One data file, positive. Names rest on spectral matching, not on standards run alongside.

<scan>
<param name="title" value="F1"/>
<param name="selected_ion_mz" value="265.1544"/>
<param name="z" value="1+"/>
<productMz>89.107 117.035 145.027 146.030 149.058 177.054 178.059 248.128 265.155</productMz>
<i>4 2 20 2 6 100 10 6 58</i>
<label>"C4H13N2+ (piece *NCCCCN)" "" "C9H5O2+" "" "" "C10H9O3+ feruloyl acylium" "" "C14H18NO3+" "C14H21N2O3+ (precursor)"</label>
</scan>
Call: Putatively Feruloylputrescine (C14H20N2O3, [M+H]+): c1(O)ccc(C=CC(=O)NCCCCN)cc1OC. Class: Phenylpropanoids and polyketides / Cinnamic acids and derivatives. tR 91 s.

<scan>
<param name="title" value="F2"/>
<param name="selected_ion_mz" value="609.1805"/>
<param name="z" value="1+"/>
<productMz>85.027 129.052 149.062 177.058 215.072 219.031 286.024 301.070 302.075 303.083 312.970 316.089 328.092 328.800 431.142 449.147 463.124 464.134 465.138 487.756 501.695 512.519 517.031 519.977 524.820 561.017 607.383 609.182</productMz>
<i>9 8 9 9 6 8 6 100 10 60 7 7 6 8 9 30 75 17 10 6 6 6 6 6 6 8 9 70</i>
<label>"" "" "" "" "" "" "" "C16H13O6+" "" "C16H15O6+" "" "" "" "" "" "" "C22H23O11+" "" "C22H25O11+" "" "" "" "" "" "" "" "" "C28H33O15+ (precursor)"</label>
</scan>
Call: Composition C28H33O15+; not identified further. tR 169 s.

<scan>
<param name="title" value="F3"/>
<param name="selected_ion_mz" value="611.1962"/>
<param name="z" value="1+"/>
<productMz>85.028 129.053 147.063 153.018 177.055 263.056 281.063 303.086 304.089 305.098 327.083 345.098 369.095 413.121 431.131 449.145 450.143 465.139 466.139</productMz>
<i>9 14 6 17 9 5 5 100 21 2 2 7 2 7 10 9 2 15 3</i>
<label>"C4H5O2+" "C6H9O3+" "C6H11O4+" "C7H5O4+" "C10H9O3+" "C13H11O6+" "" "C16H15O6+" "" "" "C18H15O6+" "C18H17O7+" "C20H17O7+" "C22H21O8+" "C22H23O9+" "C22H25O10+" "" "C22H25O11+" ""</label>
</scan>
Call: [M+H]+ of Hesperidin (C28H34O15); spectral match. COc1ccc(C2CC(=O)c3c(O)cc(OC4OC(COC5OC(C)C(O)C(O)C5O)C(O)C(O)C4O)cc3O2)cc1O The spectrum does not separate it from 7-[(2-O-alpha-L-Rhamnopyranosyl-beta-D-glucopyranosyl)oxy]-4',5-dihydroxy-3'-methoxyflavanone (COc1cc(C2CC(=O)c3c(O)cc(OC4OC(CO)C(O)C(O)C4OC4OC(C)C(O)C(O)C4O)cc3O2)ccc1O). tR 167 s.

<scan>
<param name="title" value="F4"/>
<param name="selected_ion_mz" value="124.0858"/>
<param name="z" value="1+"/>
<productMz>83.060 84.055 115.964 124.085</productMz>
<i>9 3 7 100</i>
<label>"C4H7N2+" "C3H6N3+" "" "C6H10N3+ (precursor)"</label>
</scan>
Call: Composition C6H10N3+; not identified further. tR 693 s.

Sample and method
Sample origin: Citrus sinensis
MS platform: maXis 4G
Study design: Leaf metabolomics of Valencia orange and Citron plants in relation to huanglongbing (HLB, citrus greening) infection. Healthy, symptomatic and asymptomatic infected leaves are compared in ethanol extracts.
Material: leaf
Strain: Valencia orange
Extract: ethanol
Project: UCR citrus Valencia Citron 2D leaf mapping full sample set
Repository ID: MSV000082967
